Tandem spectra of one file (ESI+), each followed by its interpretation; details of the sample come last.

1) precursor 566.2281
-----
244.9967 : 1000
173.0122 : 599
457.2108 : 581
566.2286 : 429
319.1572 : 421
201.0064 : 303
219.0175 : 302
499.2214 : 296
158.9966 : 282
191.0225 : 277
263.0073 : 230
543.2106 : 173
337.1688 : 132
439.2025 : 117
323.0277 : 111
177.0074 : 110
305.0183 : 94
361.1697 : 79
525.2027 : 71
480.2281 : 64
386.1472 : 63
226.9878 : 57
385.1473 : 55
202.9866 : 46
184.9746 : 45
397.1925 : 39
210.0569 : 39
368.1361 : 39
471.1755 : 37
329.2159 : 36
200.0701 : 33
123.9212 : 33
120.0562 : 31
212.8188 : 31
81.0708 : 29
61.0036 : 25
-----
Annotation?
No annotation. RT = 5.7 min

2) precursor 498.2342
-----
215.1429 : 1000 (C15H19O+)
498.2387 : 133 (precursor)
127.0389 : 130 (C6H7O3+)
85.0289 : 95 (C4H5O2+)
105.0186 : 91 (C3H5O4+)
145.0493 : 78 (C6H9O4+)
233.1533 : 53 (C15H21O2+)
239.1425 : 45 (C17H19O+)
231.0494 : 43 (C9H11O7+)
109.0286 : 38
159.0287 : 36
213.1269 : 32
97.0288 : 30
445.1830 : 28
389.1491 : 25
305.1526 : 24
409.1620 : 24
87.0080 : 22
147.0280 : 20
323.1641 : 20
173.0955 : 19
353.9007 : 18
286.7521 : 18
334.6978 : 17
257.1512 : 17
189.0393 : 16
-----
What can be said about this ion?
C24H36NO10+; most likely C24H32O10 as [M+NH4]+. No structure assigned. RT = 5.9 min

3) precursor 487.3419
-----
441.3360 : 1000 (C29H45O3+ loss of CH2O2)
423.3256 : 585 (C29H43O2+ loss of CH2O2 + H2O)
405.3146 : 473 (C29H41O+ loss of CH6O4)
205.1588 : 359 (C14H21O+)
187.1481 : 352 (C14H19+)
201.1636 : 304 (C15H21+)
283.2056 : 291 (C20H27O+)
451.3198 : 246 (C30H43O3+ loss of 2 H2O)
147.1166 : 205 (C11H15+)
199.1479 : 191 (C15H19+)
369.2781 : 168 (C25H37O2+ loss of C5H10O3)
173.1327 : 156 (C13H17+)
219.1742 : 139 (C15H23O+)
99.0809 : 139 (C6H11O+)
161.1322 : 138 (C12H17+)
301.2162 : 131 (C20H29O2+ loss of C10H18O3)
135.1168 : 131 (C10H15+)
107.0859 : 129 (C8H11+)
177.1636 : 127 (C13H21+)
119.0856 : 127 (C9H11+)
351.2675 : 122 (C25H35O+ loss of C5H12O4)
217.1588 : 121 (C15H21O+)
133.1012 : 117 (C10H13+)
159.1168 : 116 (C12H15+)
271.2046 : 115 (C19H27O+)
121.1016 : 110 (C9H13+)
189.1638 : 106 (C14H21+)
175.1482 : 102 (C13H19+)
95.0859 : 94 (C7H11+)
487.3430 : 91 (precursor)
185.1320 : 88 (C14H17+)
213.1638 : 84 (C16H21+)
109.1014 : 77 (C8H13+)
163.1484 : 75 (C12H19+)
469.3295 : 74 (C30H45O4+ loss of H2O)
145.1010 : 74 (C11H13+)
-----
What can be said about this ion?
Ion formula C30H47O5+; adduct and structure open. RT = 5.6 min

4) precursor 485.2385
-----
219.1743 : 1000 (C15H23O+)
237.1846 : 461 (C15H25O2+)
135.0805 : 144 (C9H11O+)
109.1015 : 129 (C8H13+)
201.1635 : 128 (C15H21+)
121.0649 : 73 (C8H9O+)
313.2734 : 73
163.1120 : 63 (C11H15O+)
191.1796 : 63 (C14H23+)
135.1170 : 49 (C10H15+)
123.1170 : 42 (C9H15+)
159.1175 : 38
161.1326 : 35
85.0290 : 34
145.1014 : 33
93.0701 : 33
127.1119 : 32
82.9084 : 32
149.0962 : 30
105.0186 : 29
119.0861 : 25
127.0389 : 25
191.1418 : 24
424.3589 : 23
334.6885 : 22
107.0853 : 22
202.0757 : 22
146.1618 : 21
143.0161 : 21
317.7231 : 21
103.0973 : 20
133.1005 : 20
70.0467 : 15
-----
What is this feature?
C24H37O10+; most likely C24H36O10 as [M+H]+. No structure assigned. Class: Prenol lipids. RT = 6.2 min

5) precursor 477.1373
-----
477.1367 : 1000 (precursor)
433.1466 : 510 (C20H26NaO9+ loss of CO2)
355.0998 : 387 (C14H20NaO9+ loss of C7H6O2)
311.1094 : 228 (C13H20NaO7+ loss of C8H6O4)
229.0840 : 100 (C12H14NaO3+)
391.1355 : 74 (C18H24NaO8+ loss of C3H2O3)
271.0411 : 65
269.0996 : 58 (C11H18NaO6+)
227.0519 : 33 (C8H12NaO6+)
301.0696 : 32
273.1862 : 19
315.0853 : 19
257.2056 : 18
462.0264 : 18
421.3052 : 18
147.0444 : 16
71.9960 : 15
-----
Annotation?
C21H26NaO11+; most likely C21H26O11 as [M+Na]+. No structure assigned. RT = 5.7 min.
Structure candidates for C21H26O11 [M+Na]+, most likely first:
  CC(=CCOC(=O)c1ccccc1)COC1OC(COC(=O)CC(=O)O)C(O)C(O)C1O (in silico), p=15%
  other, p=85%

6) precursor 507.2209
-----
507.2195 : 1000 (precursor)
463.2290 : 262 (C23H36NaO8+ loss of CO2)
421.2205 : 149 (C21H34NaO7+ loss of C3H2O3)
289.0539 : 145 (C9H14NaO9+)
271.0417 : 106 (C9H12NaO8+)
259.1657 : 89
245.0620 : 62
445.2176 : 40
227.0529 : 40 (C8H12NaO6+)
457.6892 : 31
367.9682 : 29
-----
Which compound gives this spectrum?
C24H36NaO10+; most likely C24H36O10 as [M+Na]+. No structure assigned. RT = 6.2 min

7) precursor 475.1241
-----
91.0547 : 1000 (C7H7+)
335.0909 : 863 (C20H15O5+ loss of C3H8O6)
293.0805 : 465 (C18H13O4+ loss of C5H10O7)
353.1029 : 250 (C20H17O6+ loss of C3H6O5)
311.0914 : 180 (C18H15O5+ loss of C5H8O6)
439.1038 : 161 (C23H19O9+ loss of 2 H2O)
233.0443 : 125 (C12H9O5+)
191.0341 : 99 (C10H7O4+)
317.0808 : 97 (C20H13O4+ loss of C3H10O7)
457.1134 : 93 (C23H21O10+ loss of H2O)
269.0800 : 81 (C16H13O4+)
323.0882 : 65
97.0291 : 62 (C5H5O2+)
245.0435 : 61 (C13H9O5+)
203.0325 : 60
239.0693 : 56 (C15H11O3+)
421.0870 : 52
335.1297 : 50 (C21H19O4+ loss of C2H4O7)
85.0290 : 49 (C4H5O2+)
257.0818 : 45 (C15H13O4+)
361.0582 : 45
215.0322 : 35
279.1017 : 35
368.3835 : 33
251.0711 : 33
129.0178 : 32
82.9079 : 31
454.9973 : 30
267.0640 : 28
120.0497 : 27
57.8991 : 26
198.9122 : 26
65.0066 : 25
57.9773 : 22
-----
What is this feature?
Best ion formula, uncertain: C23H23O11+. RT = 5.6 min

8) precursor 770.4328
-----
441.3363 : 1000 (C29H45O3+)
423.3257 : 504 (C29H43O2+)
451.3210 : 235 (C30H43O3+)
405.3150 : 220 (C29H41O+)
127.0390 : 182 (C6H7O3+)
205.1581 : 149 (C14H21O+)
105.0186 : 128 (C3H5O4+)
85.0287 : 127 (C4H5O2+)
201.1634 : 114 (C15H21+)
469.3309 : 107 (C30H45O4+)
459.3479 : 104 (C29H47O4+)
283.2058 : 100 (C20H27O+)
187.1482 : 81 (C14H19+)
407.3300 : 81 (C29H43O+)
487.3427 : 78 (C30H47O5+)
231.0502 : 76 (C9H11O7+)
97.0287 : 57 (C5H5O2+)
109.0285 : 52 (C6H5O2+)
219.1739 : 48 (C15H23O+)
145.0498 : 47 (C6H9O4+)
217.1588 : 45 (C15H21O+)
87.0081 : 43 (C3H3O3+)
133.1013 : 40 (C10H13+)
207.1747 : 38
369.2772 : 38
119.0860 : 35
149.1328 : 35
185.1320 : 34
163.1479 : 33
249.0602 : 32
351.2685 : 31
135.1167 : 30
423.2689 : 29
433.3091 : 28
99.0810 : 28
122.9190 : 25
-----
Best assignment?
C39H64NO14+; most likely C39H60O14 as [M+NH4]+. No structure assigned. RT = 5.8 min

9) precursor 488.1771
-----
127.0390 : 1000 (C6H7O3+)
145.0495 : 771 (C6H9O4+)
105.0185 : 644 (C3H5O4+)
85.0289 : 537 (C4H5O2+)
97.0287 : 403 (C5H5O2+)
231.0497 : 344 (C9H11O7+)
159.0289 : 211 (C6H7O5+)
109.0289 : 193 (C6H5O2+)
99.0446 : 116 (C5H7O2+)
69.0342 : 105 (C4H5O+)
139.0391 : 87 (C7H7O3+)
87.0083 : 80 (C3H3O3+)
213.0388 : 74 (C9H9O6+)
249.0596 : 56 (C9H13O8+)
147.0284 : 47 (C5H7O5+)
193.0868 : 47 (C11H13O3+)
59.0499 : 45 (C3H7O+)
81.0341 : 44 (C5H5O+)
189.0384 : 39
147.0810 : 38
334.6607 : 37
315.1081 : 33
73.0289 : 31
82.9132 : 30
121.0288 : 29
334.7772 : 28
272.0024 : 27
71.0498 : 23
163.1918 : 22
58.9276 : 21
54.0204 : 18
-----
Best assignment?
C21H30NO12+; most likely C21H26O12 as [M+NH4]+. No structure assigned. RT = 5.9 min

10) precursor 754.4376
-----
453.3362 : 1000 (C30H45O3+)
407.3307 : 751 (C29H43O+)
201.1637 : 199 (C15H21+)
389.3199 : 107 (C29H41+)
203.1797 : 100 (C15H23+)
215.1794 : 87 (C16H23+)
189.1644 : 85 (C14H21+)
435.3272 : 84 (C30H43O2+)
191.1789 : 66 (C14H23+)
99.0804 : 58 (C6H11O+)
135.1165 : 58 (C10H15+)
271.2055 : 58 (C19H27O+)
673.3912 : 56
175.1477 : 49 (C13H19+)
161.1318 : 45 (C12H17+)
267.2113 : 44 (C20H27+)
425.3435 : 44 (C29H45O2+)
409.3451 : 42 (C29H45O+)
646.0136 : 39
95.0858 : 36
127.0393 : 36
623.6539 : 34
179.1429 : 34
297.8771 : 34
121.1012 : 33
203.1436 : 32
336.1977 : 31
62.0455 : 24
-----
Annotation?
C39H64NO13+; most likely C39H60O13 as [M+NH4]+. No structure assigned. RT = 6.2 min

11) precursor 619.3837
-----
619.3837 : 1000 (precursor)
203.1429 : 778 (C14H19O+)
457.3299 : 569 (C29H45O4+ loss of C6H10O5)
421.3102 : 506 (C29H41O2+ loss of C6H14O7)
135.0802 : 218 (C9H11O+)
217.1587 : 216 (C15H21O+)
334.6633 : 175
341.3031 : 165
403.2998 : 155
201.1269 : 147 (C14H17O+)
231.1724 : 134
85.0289 : 112 (C4H5O2+)
95.0858 : 104 (C7H11+)
215.1437 : 95 (C15H19O+)
269.1880 : 95
439.3223 : 85 (C29H43O3+ loss of C6H12O6)
107.0858 : 81 (C8H11+)
335.2559 : 80
217.8651 : 79
569.8350 : 77
361.1834 : 77
175.1470 : 73
125.0961 : 72 (C8H13O+)
334.7042 : 72
188.0597 : 71
58.9674 : 49
-----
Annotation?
Ion formula C35H55O9+; adduct and structure open. RT = 6.6 min

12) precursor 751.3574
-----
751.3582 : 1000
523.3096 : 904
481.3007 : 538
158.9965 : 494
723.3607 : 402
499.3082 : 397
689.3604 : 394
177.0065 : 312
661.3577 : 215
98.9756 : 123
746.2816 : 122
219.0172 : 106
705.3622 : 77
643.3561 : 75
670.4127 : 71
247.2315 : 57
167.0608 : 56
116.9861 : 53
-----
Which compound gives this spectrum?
No annotation. RT = 5.6 min

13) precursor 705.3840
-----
421.3098 : 1000 (C29H41O2+)
457.3310 : 889 (C29H45O4+)
439.3206 : 399 (C29H43O3+)
203.1431 : 341 (C14H19O+)
403.2984 : 176 (C29H39O+)
127.0389 : 158 (C6H7O3+)
85.0290 : 103 (C4H5O2+)
231.1741 : 92 (C16H23O+)
201.1271 : 90 (C14H17O+)
243.1748 : 89 (C17H23O+)
257.1902 : 84 (C18H25O+)
229.1596 : 78 (C16H21O+)
109.0287 : 70 (C6H5O2+)
107.0859 : 66 (C8H11+)
269.1903 : 63 (C19H25O+)
105.0186 : 60 (C3H5O4+)
231.0498 : 57 (C9H11O7+)
705.3853 : 56 (precursor)
145.0496 : 55 (C6H9O4+)
187.1482 : 53 (C14H19+)
213.1639 : 52 (C16H21+)
283.2052 : 51 (C20H27O+)
255.1743 : 49 (C18H23O+)
97.0287 : 48 (C5H5O2+)
217.1587 : 48 (C15H21O+)
351.2326 : 47 (C24H31O2+)
147.1169 : 43 (C11H15+)
159.0285 : 42 (C6H7O5+)
215.1433 : 40 (C15H19O+)
311.2377 : 40 (C22H31O+)
119.0861 : 38
109.1013 : 37
111.0805 : 37
205.1594 : 36
391.3003 : 36
69.0342 : 35
-----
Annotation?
C38H57O12+; most likely C38H56O12 as [M+H]+. No structure assigned. RT = 6.8 min

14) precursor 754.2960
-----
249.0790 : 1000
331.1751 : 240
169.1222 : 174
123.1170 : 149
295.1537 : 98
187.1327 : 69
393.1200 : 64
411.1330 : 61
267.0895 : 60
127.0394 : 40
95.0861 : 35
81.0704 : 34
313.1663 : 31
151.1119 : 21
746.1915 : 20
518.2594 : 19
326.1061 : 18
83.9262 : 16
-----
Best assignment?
No confident match or formula. RT = 6.0 min

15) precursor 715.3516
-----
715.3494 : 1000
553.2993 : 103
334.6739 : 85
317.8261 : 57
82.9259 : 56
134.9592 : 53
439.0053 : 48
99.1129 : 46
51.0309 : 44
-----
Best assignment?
No annotation. RT = 6.3 min

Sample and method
Sample origin: Nepeta x faassenii
MS platform: Orbitrap Fusion
Setting: botanical garden, adult live plants
Material: leaf
Dataset: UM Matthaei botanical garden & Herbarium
